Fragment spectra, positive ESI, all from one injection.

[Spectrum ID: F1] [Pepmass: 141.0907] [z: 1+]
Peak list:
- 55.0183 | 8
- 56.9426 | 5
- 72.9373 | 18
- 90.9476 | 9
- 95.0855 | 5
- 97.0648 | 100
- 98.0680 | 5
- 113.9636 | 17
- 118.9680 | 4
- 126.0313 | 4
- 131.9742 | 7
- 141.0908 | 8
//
The ion is C8H13O2+. Estimated probability 1.00. Observed at 1.0 min.
Assigned peaks: 55.0183: C3H3O+ (C5H10O lost); 95.0855: C7H11+ (CH2O2 lost); 97.0648: C6H9O+ (C2H4O lost); 141.0908: precursor
Structure candidates for C8H12O2 [M+H]+, most likely first: 23% ethenyl hex-2-enoate, C=COC(=O)C=CCCC; 7% 6-ethenoxyhex-1-en-3-one, C=COCCCC(=O)C=C; 5% CCCC=CC(=O)CC=O (in silico); 4% 5-oxooct-6-enal, CC=CC(=O)CCCC=O; 4% ethenyl 4-methylpent-2-enoate, C=COC(=O)C=CC(C)C; 57% something else

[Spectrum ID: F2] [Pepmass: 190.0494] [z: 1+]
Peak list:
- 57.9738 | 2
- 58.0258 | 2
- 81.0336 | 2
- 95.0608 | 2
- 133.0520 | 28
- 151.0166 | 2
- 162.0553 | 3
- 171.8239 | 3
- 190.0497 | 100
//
C10H8NO3+; most likely C10H7NO3 as [M+H]+. No structure assigned. Estimated probability 0.90. Observed at 1.1 min.
Assigned peaks: 81.0336: C5H5O+; 133.0520: C8H7NO+•; 162.0553: C9H8NO2+ (CO lost); 190.0497: precursor
Structure candidates for C10H7NO3 [M+H]+, most likely first: 12% O=Cc1c2[nH]c3cccc(c13)OCO2; 5% Kynurenic acid, O=C(O)c1cc(=O)c2ccccc2[nH]1; 4% N-(2-formyl-1-benzofuran-5-yl)formamide, O=CNc1ccc2oc(C=O)cc2c1; 79% something else

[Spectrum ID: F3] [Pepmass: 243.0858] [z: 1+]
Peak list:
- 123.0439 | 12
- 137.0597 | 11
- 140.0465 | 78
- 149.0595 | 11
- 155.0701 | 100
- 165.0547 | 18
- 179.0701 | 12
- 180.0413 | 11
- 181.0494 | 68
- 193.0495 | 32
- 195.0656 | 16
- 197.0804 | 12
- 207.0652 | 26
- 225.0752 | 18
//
C11H15O6+; most likely C11H14O6 as [M+H]+. No structure assigned. Class: Organooxygen compounds. Estimated probability 0.99. Observed at 1.1 min.
Assigned peaks: 123.0439: C7H7O2+; 137.0597: C8H9O2+; 140.0465: C7H8O3+•; 149.0595: C9H9O2+ (C2H6O4 lost); 155.0701: C8H11O3+ (C3H4O3 lost); 165.0547: C9H9O3+ (C2H6O3 lost); 179.0701: C10H11O3+ (CH2O2 + H2O lost); 180.0413: C9H8O4+•; 181.0494: C9H9O4+ (C2H6O2 lost); 193.0495: C10H9O4+ (CH6O2 lost); 195.0656: C10H11O4+ (CH4O2 lost); 197.0804: C10H13O4+ (CH2O2 lost); 207.0652: C11H11O4+ (2 H2O lost); 225.0752: C11H13O5+ (H2O lost)
Structure candidates for C11H14O6 [M+H]+, most likely first: 48% 2,3-dihydroxy-1-(4-hydroxy-3,5-dimethoxyphenyl)propan-1-one, COc1cc(C(=O)C(O)CO)cc(OC)c1O; 4% methyl 2-hydroxy-2-(4-hydroxy-3,5-dimethoxyphenyl)acetate, COC(=O)C(O)c1cc(OC)c(O)c(OC)c1; 48% something else

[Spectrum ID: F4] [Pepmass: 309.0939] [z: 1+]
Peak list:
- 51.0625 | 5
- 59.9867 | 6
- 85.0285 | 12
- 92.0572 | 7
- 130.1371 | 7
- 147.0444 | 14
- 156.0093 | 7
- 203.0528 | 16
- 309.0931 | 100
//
The ion is C13H18NaO7+. Estimated probability 0.91. Observed at 1.1 min.
Assigned peaks: 85.0285: C4H5O2+; 147.0444: C9H7O2+; 203.0528: C6H12NaO6+; 309.0931: precursor
Structure candidates for C13H18O7 [M+Na]+, most likely first: 6% 2-hydroxybenzyl beta-d-glucopyranoside, OCC1OC(OCc2ccccc2O)C(O)C(O)C1O; 5% Cc1ccc(O)c(OC2OC(CO)C(O)C(O)C2O)c1 (in silico); 4% Cc1cc(O)cc(OC2OC(CO)C(O)C(O)C2O)c1; 85% something else

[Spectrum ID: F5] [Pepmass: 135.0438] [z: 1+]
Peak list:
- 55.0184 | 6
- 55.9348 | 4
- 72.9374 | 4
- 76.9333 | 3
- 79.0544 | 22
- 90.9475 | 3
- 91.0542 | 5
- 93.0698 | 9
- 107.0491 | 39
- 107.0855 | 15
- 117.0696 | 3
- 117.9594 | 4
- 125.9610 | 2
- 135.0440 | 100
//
The ion is C8H7O2+. Possibly formed in the source. Estimated probability 1.00. Observed at 1.1 min.
Assigned peaks: 55.0184: C3H3O+ (C5H4O lost); 79.0544: C6H7+ (C2O2 lost); 91.0542: C7H7+ (CO2 lost); 107.0491: C7H7O+ (CO lost); 135.0440: precursor

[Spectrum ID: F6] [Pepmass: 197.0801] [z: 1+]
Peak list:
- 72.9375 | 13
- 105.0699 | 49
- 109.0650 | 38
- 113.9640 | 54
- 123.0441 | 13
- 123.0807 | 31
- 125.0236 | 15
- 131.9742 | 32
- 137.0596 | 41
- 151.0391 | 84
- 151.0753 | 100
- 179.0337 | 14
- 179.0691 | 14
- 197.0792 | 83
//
The ion is C10H13O4+. Estimated probability 0.99. Observed at 1.2 min.
Assigned peaks: 105.0699: C8H9+ (C2H4O4 lost); 109.0650: C7H9O+ (C3H4O3 lost); 123.0441: C7H7O2+ (C3H6O2 lost); 123.0807: C8H11O+ (C2H2O3 lost); 125.0236: C6H5O3+ (C4H8O lost); 137.0596: C8H9O2+ (C2H4O2 lost); 151.0391: C8H7O3+ (C2H6O lost); 151.0753: C9H11O2+ (CH2O2 lost); 197.0792: precursor

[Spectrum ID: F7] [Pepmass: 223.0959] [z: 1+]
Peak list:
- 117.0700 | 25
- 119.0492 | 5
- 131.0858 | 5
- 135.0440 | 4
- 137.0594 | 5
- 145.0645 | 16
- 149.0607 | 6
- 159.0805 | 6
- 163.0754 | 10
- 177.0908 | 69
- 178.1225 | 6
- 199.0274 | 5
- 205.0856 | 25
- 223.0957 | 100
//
C12H15O4+; most likely C12H14O4 as [M+H]+. No structure assigned. Estimated probability 0.91. Observed at 1.4 min.
Assigned peaks: 117.0700: C9H9+; 119.0492: C8H7O+; 131.0858: C10H11+ (C2H4O4 lost); 135.0440: C8H7O2+ (C4H8O2 lost); 137.0594: C8H9O2+ (C4H6O2 lost); 145.0645: C10H9O+ (C2H6O3 lost); 149.0607: C9H9O2+ (C3H6O2 lost); 159.0805: C11H11O+ (CH2O2 + H2O lost); 163.0754: C10H11O2+ (C2H4O2 lost); 177.0908: C11H13O2+ (CH2O2 lost); 205.0856: C12H13O3+ (H2O lost); 223.0957: precursor

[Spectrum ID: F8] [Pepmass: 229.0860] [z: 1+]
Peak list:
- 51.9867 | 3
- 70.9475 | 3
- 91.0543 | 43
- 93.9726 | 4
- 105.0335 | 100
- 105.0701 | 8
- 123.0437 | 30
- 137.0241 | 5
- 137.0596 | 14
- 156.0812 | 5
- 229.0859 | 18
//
C14H13O3+; most likely C14H12O3 as [M+H]+. No structure assigned. Estimated probability 0.96. Observed at 1.4 min.
Assigned peaks: 91.0543: C7H7+; 105.0335: C7H5O+; 105.0701: C8H9+; 123.0437: C7H7O2+; 137.0241: C7H5O3+ (C7H8 lost); 137.0596: C8H9O2+ (C6H4O lost); 229.0859: precursor

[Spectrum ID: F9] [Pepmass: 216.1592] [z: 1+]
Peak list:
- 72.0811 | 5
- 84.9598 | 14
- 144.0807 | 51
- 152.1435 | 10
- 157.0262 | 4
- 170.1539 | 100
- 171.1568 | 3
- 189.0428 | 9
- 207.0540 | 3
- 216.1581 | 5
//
C11H22NO3+; most likely C11H21NO3 as [M+H]+. No structure assigned. Class: Carboxylic acids and derivatives. Estimated probability 0.98. Observed at 1.5 min.
Assigned peaks: 72.0811: C4H10N+; 152.1435: C10H18N+ (CH2O2 + H2O lost); 170.1539: C10H20NO+ (CH2O2 lost); 216.1581: precursor

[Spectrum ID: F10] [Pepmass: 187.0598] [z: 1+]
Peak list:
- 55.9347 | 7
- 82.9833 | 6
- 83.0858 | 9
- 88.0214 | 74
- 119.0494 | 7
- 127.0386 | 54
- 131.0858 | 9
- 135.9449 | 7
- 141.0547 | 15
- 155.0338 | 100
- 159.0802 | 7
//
C8H11O5+; most likely C8H10O5 as [M+H]+. No structure assigned. Estimated probability 0.93. Observed at 1.5 min.
Assigned peaks: 127.0386: C6H7O3+ (C2H4O2 lost); 141.0547: C7H9O3+ (CH2O2 lost); 155.0338: C7H7O4+ (CH4O lost)
Structure candidates for C8H10O5 [M+H]+, most likely first: 7% dimethyl (2Z,4E)-2-hydroxyhexa-2,4-dienedioate, COC(=O)C=CC=C(O)C(=O)OC; 3% 4R-Talactone B, COC(=O)CC1=C(O)C(=O)OC1C; 90% something else

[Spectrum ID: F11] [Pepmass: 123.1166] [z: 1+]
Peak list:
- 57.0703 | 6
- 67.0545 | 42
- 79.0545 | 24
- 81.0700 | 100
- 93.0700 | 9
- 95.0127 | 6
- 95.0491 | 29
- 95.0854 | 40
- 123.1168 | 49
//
The ion is C9H15+. Estimated probability 1.00. Observed at 1.6 min.
Assigned peaks: 57.0703: C4H9+ (C5H6 lost); 67.0545: C5H7+ (C4H8 lost); 79.0545: C6H7+ (C3H8 lost); 81.0700: C6H9+ (C3H6 lost); 93.0700: C7H9+ (C2H6 lost); 95.0854: C7H11+ (C2H4 lost); 123.1168: precursor

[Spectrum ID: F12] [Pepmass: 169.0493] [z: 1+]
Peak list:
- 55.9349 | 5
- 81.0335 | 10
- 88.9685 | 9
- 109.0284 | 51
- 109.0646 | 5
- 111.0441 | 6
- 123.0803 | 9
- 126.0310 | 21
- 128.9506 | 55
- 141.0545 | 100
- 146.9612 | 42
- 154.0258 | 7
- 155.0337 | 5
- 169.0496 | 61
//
C8H9O4+; most likely C8H8O4 as [M+H]+. No structure assigned. Estimated probability 0.93. Observed at 1.6 min.
Assigned peaks: 81.0335: C5H5O+ (C3H4O3 lost); 109.0284: C6H5O2+ (C2H4O2 lost); 111.0441: C6H7O2+ (C2H2O2 lost); 126.0310: C6H6O3+•; 141.0545: C7H9O3+ (CO lost); 155.0337: C7H7O4+ (CH2 lost); 169.0496: precursor
Structure candidates for C8H8O4 [M+H]+, most likely first: 8% 2,5-Dimethoxy-1,4-benzoquinone, COC1=CC(=O)C(OC)=CC1=O; 7% 2,6-Dimethoxyquinone, COC1=CC(=O)C=C(OC)C1=O; 6% 4,5-dimethoxycyclohexa-3,5-diene-1,2-dione, COC1=CC(=O)C(=O)C=C1OC; 4% 3,5-dimethoxycyclohexa-3,5-diene-1,2-dione, COC1=CC(=O)C(=O)C(OC)=C1; 75% something else

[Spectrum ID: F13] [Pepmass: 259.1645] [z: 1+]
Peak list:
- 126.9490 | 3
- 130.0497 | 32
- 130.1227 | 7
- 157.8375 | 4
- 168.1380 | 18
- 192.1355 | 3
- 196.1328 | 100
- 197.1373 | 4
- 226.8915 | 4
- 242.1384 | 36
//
The ion is C12H23N2O4+. Class: Carboxylic acids and derivatives. Estimated probability 1.00. Observed at 1.7 min.
Assigned peaks: 130.0497: C5H8NO3+; 130.1227: C7H16NO+; 168.1380: C10H18NO+ (C2H5NO3 lost); 196.1328: C11H18NO2+ (CH5NO2 lost); 242.1384: C12H20NO4+ (NH3 lost)

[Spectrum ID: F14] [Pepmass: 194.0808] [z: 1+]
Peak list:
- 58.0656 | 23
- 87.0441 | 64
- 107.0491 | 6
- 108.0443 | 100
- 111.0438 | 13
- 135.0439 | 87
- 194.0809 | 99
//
The ion is C10H12NO3+. Estimated probability 0.99. Observed at 1.8 min.
Assigned peaks: 58.0656: C3H8N+; 87.0441: C4H7O2+; 107.0491: C7H7O+ (C3H5NO2 lost); 108.0443: C6H6NO+ (C4H6O2 lost); 111.0438: C6H7O2+ (C4H5NO lost); 135.0439: C8H7O2+ (C2H5NO lost); 194.0809: precursor

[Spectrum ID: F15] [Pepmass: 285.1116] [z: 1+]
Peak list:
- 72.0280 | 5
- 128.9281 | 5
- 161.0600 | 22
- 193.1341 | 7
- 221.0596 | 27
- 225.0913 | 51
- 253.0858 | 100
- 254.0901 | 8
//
The ion is C17H17O4+. Estimated probability 1.00. Observed at 1.8 min.
Assigned peaks: 161.0600: C10H9O2+; 221.0596: C15H9O2+ (C2H8O2 lost); 225.0913: C15H13O2+ (C2H4O2 lost); 253.0858: C16H13O3+ (CH4O lost)

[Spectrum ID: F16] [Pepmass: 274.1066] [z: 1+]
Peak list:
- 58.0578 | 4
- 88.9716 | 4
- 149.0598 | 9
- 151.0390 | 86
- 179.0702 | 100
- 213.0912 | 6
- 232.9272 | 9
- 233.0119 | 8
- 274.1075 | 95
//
Ion C15H16NO4+; neutral C15H15NO4, RDBE 9; structure open. Observed at 1.9 min.
Assigned peaks: 149.0598: C9H9O2+; 151.0390: C8H7O3+; 179.0702: C10H11O3+ (C5H5NO lost); 213.0912: C14H13O2+ (CH3NO2 lost); 274.1075: precursor

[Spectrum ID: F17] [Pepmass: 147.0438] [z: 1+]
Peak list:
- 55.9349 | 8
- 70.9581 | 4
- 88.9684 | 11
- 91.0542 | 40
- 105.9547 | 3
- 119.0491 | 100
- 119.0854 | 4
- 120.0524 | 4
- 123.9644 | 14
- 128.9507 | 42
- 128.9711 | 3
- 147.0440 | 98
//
The ion is C9H7O2+. Possibly formed in the source. Estimated probability 1.00. Observed at 1.9 min.
Assigned peaks: 91.0542: C7H7+ (C2O2 lost); 119.0491: C8H7O+ (CO lost); 147.0440: precursor

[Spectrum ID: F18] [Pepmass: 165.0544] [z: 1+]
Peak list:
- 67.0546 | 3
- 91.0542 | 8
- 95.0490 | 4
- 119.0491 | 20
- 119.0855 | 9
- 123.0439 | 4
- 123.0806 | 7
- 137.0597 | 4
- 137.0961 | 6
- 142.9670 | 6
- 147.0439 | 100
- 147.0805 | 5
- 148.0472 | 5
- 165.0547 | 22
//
The ion is C9H9O3+. Class: Cinnamic acids and derivatives. Estimated probability 1.00. Observed at 1.9 min.
Assigned peaks: 91.0542: C7H7+ (C2H2O3 lost); 95.0490: C6H7O+ (C3H2O2 lost); 119.0491: C8H7O+ (CH2O2 lost); 123.0439: C7H7O2+ (C2H2O lost); 137.0597: C8H9O2+ (CO lost); 147.0439: C9H7O2+ (H2O lost); 165.0547: precursor

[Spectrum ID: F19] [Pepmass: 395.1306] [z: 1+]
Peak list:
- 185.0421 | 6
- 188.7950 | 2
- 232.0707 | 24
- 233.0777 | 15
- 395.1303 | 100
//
Syringin, COc1cc(C=CCO)cc(OC)c1OC1OC(CO)C(O)C(O)C1O or a close isomer (C17H24O9, [M+Na]+). Class: Organooxygen compounds. Estimated probability 0.90. Observed at 2.0 min.
Assigned peaks: 185.0421: C6H10NaO5+; 232.0707: C11H13NaO4+•; 233.0777: C11H14NaO4+; 395.1303: precursor
Structure candidates for C17H24O9 [M+Na]+, most likely first: 90% Syringin, COc1cc(C=CCO)cc(OC)c1OC1OC(CO)C(O)C(O)C1O; 10% something else

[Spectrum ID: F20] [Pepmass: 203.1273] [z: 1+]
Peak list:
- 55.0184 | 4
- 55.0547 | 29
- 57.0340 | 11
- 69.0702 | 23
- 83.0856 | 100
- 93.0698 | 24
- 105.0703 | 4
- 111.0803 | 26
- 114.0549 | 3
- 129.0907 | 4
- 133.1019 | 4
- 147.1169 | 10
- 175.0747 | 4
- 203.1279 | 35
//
The ion is C10H19O4+. Estimated probability 1.00. Observed at 2.2 min.
Assigned peaks: 55.0547: C4H7+; 57.0340: C3H5O+; 69.0702: C5H9+; 83.0856: C6H11+; 93.0698: C7H9+; 111.0803: C7H11O+ (C3H8O3 lost); 129.0907: C7H13O2+ (C3H6O2 lost); 203.1279: precursor
Structure candidates, most likely first: 11% O=C(CCCCCCO)OCC(O)CO as [M+H-H2O]+ (in silico); 4% 2,3-dihydroxypropyl hept-4-enoate, CCC=CCCC(=O)OCC(O)CO as [M+H]+; 85% something else

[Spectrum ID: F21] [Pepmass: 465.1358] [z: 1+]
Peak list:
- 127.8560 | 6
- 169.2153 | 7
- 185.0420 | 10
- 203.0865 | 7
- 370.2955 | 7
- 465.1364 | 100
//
Unassigned. Observed at 2.2 min.

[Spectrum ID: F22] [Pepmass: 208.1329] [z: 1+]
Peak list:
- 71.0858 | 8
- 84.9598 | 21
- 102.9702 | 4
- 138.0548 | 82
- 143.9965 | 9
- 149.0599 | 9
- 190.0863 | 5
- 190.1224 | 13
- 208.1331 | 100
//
The ion is C12H18NO2+. Estimated probability 0.99. Observed at 2.2 min.
Assigned peaks: 71.0858: C5H11+; 138.0548: C7H8NO2+ (C5H10 lost); 149.0599: C9H9O2+ (C3H9N lost); 190.1224: C12H16NO+ (H2O lost); 208.1331: precursor

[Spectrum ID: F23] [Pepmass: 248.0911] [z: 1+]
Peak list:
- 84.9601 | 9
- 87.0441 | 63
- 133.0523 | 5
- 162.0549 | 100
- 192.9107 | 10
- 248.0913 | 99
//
Best ion formula, uncertain: C13H14NO4+. Estimated probability 0.74. Observed at 2.2 min.
Assigned peaks: 87.0441: C4H7O2+; 162.0549: C9H8NO2+ (C4H6O2 lost); 248.0913: precursor
Structure candidates for C13H13NO4 [M+H]+, most likely first: 20% 4-[(2-oxo-1H-quinolin-7-yl)oxy]butanoic acid, O=C(O)CCCOc1ccc2ccc(=O)[nH]c2c1; 11% 4-[(2-oxo-1H-quinolin-6-yl)oxy]butanoic acid, O=C(O)CCCOc1ccc2[nH]c(=O)ccc2c1; 7% 4-[(2-oxo-1H-quinolin-5-yl)oxy]butanoic acid, O=C(O)CCCOc1cccc2[nH]c(=O)ccc12; 5% 4-[(2-oxo-1H-quinolin-8-yl)oxy]butanoic acid, O=C(O)CCCOc1cccc2ccc(=O)[nH]c12; 57% something else

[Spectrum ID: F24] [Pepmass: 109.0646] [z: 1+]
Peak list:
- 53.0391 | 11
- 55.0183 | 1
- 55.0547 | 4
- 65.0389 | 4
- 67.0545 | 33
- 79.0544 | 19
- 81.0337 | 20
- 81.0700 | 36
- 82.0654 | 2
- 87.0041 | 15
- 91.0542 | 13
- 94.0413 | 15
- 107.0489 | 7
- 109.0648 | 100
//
The ion is C7H9O+. Estimated probability 1.00. Observed at 2.3 min.
Assigned peaks: 53.0391: C4H5+ (C3H4O lost); 55.0183: C3H3O+ (C4H6 lost); 55.0547: C4H7+ (C3H2O lost); 65.0389: C5H5+ (C2H4O lost); 67.0545: C5H7+ (C2H2O lost); 79.0544: C6H7+ (CH2O lost); 81.0337: C5H5O+ (C2H4 lost); 81.0700: C6H9+ (CO lost); 91.0542: C7H7+ (H2O lost); 94.0413: C6H6O+•; 109.0648: precursor

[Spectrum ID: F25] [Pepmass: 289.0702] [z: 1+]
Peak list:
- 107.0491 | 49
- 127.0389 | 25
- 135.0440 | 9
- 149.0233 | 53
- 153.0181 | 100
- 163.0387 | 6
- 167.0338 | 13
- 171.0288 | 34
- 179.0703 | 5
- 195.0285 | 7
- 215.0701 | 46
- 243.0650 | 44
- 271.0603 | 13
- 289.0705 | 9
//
Putatively Dihydrokaempferol (C15H12O6, [M+H]+): O=C1c2c(O)cc(O)cc2OC(c2ccc(O)cc2)C1O. Compound class: Phenylpropanoids and polyketides > Flavonoids. Observed at 2.3 min.
Assigned peaks: 107.0491: C7H7O+; 127.0389: C6H7O3+; 135.0440: C8H7O2+; 149.0233: C8H5O3+; 153.0181: C7H5O4+; 163.0387: C9H7O3+; 167.0338: C8H7O4+; 195.0285: C9H7O5+ (*C1Oc2cc(O)cc(O)c2C(=O)C1O); 215.0701: C13H11O3+ (C2H2O3 lost); 243.0650: C14H11O4+ (CH2O2 lost); 271.0603: C15H11O5+ (H2O lost); 289.0705: precursor

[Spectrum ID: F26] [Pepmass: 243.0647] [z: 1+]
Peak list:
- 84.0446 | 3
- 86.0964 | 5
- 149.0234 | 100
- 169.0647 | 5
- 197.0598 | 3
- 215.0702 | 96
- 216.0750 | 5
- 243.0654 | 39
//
The ion is C14H11O4+. Estimated probability 1.00. Observed at 2.3 min.
Assigned peaks: 149.0234: C8H5O3+ (C6H6O lost); 169.0647: C12H9O+ (C2H2O3 lost); 215.0702: C13H11O3+ (CO lost); 243.0654: precursor

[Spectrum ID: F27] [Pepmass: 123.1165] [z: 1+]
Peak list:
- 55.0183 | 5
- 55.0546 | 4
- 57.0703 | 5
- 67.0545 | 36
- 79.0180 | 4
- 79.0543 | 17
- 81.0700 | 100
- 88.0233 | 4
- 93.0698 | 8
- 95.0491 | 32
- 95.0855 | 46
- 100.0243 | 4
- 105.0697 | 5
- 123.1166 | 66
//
The ion is C9H15+. Estimated probability 1.00. Observed at 2.3 min.
Assigned peaks: 55.0546: C4H7+ (C5H8 lost); 57.0703: C4H9+ (C5H6 lost); 67.0545: C5H7+ (C4H8 lost); 79.0543: C6H7+ (C3H8 lost); 81.0700: C6H9+ (C3H6 lost); 93.0698: C7H9+ (C2H6 lost); 95.0855: C7H11+ (C2H4 lost); 123.1166: precursor

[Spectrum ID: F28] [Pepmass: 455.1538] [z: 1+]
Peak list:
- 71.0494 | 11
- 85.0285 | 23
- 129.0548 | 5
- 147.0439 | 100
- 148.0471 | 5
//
The ion is C21H27O11+. Estimated probability 1.00. Observed at 2.4 min.
Assigned peaks: 71.0494: C4H7O+; 85.0285: C4H5O2+; 129.0548: C6H9O3+; 147.0439: C9H7O2+

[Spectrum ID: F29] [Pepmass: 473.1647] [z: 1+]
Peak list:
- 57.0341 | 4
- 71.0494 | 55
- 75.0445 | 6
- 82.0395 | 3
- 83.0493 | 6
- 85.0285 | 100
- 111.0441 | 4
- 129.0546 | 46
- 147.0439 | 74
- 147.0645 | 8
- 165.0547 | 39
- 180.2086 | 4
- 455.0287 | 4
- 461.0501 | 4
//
C21H29O12+; most likely C21H28O12 as [M+H]+. No structure assigned. Estimated probability 0.96. Observed at 2.4 min.
Assigned peaks: 71.0494: C4H7O+; 75.0445: C3H7O2+; 83.0493: C5H7O+; 85.0285: C4H5O2+; 129.0546: C6H9O3+; 147.0439: C9H7O2+; 147.0645: C6H11O4+; 165.0547: C9H9O3+

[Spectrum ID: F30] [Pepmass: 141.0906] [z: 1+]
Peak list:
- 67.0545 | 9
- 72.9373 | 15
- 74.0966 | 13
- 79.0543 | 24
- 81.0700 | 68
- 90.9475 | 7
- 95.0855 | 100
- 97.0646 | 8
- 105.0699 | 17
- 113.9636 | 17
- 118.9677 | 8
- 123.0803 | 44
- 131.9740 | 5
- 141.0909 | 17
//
The ion is C8H13O2+. Estimated probability 1.00. Observed at 2.4 min.
Assigned peaks: 67.0545: C5H7+ (C3H6O2 lost); 79.0543: C6H7+ (C2H6O2 lost); 81.0700: C6H9+ (C2H4O2 lost); 95.0855: C7H11+ (CH2O2 lost); 97.0646: C6H9O+ (C2H4O lost); 105.0699: C8H9+ (2 H2O lost); 123.0803: C8H11O+ (H2O lost); 141.0909: precursor

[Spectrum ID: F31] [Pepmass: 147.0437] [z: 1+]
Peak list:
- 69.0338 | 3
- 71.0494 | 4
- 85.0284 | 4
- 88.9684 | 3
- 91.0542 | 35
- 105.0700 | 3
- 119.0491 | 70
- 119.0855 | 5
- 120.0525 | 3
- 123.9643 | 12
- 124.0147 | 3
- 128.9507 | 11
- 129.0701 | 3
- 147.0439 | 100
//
The ion is C9H7O2+. Possibly formed in the source. Estimated probability 0.98. Observed at 2.4 min.
Assigned peaks: 91.0542: C7H7+ (C2O2 lost); 119.0491: C8H7O+ (CO lost); 147.0439: precursor

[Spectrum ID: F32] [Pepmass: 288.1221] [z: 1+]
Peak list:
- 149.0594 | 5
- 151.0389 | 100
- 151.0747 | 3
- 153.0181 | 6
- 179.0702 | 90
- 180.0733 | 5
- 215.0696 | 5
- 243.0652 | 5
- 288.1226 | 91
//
Best ion formula, uncertain: C16H18NO4+. Estimated probability 0.72. Observed at 2.4 min.
Assigned peaks: 149.0594: C9H9O2+; 151.0389: C8H7O3+; 153.0181: C7H5O4+; 179.0702: C10H11O3+; 215.0696: C13H11O3+ (C3H7NO lost); 243.0652: C14H11O4+ (C2H7N lost); 288.1226: precursor

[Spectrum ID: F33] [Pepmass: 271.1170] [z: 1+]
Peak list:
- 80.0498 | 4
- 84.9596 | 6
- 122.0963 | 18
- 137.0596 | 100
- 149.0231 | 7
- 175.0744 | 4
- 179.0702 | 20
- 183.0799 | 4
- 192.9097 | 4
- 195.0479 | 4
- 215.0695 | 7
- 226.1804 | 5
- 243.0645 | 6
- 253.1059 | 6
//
C13H19O6+; most likely C13H18O6 as [M+H]+. No structure assigned. Estimated probability 0.94. Observed at 2.5 min.
Assigned peaks: 137.0596: C8H9O2+; 149.0231: C8H5O3+; 175.0744: C11H11O2+ (C2H8O4 lost); 179.0702: C10H11O3+ (C3H8O3 lost)
Structure candidates for C13H18O6 [M+H]+, most likely first: 10% COc1cc(CCC(=O)OCC(O)CO)ccc1O (in silico); 3% COc1ccc(CCC(=O)OCC(O)CO)cc1O (in silico); 3% COc1cc(CCC(=O)OC(CO)CO)ccc1O (in silico); 84% something else

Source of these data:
MS platform: Q Exactive
Preparation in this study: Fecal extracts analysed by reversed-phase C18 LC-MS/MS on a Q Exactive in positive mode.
Run type: medium control
Study: ONR Primary - Rat - fecal
MassIVE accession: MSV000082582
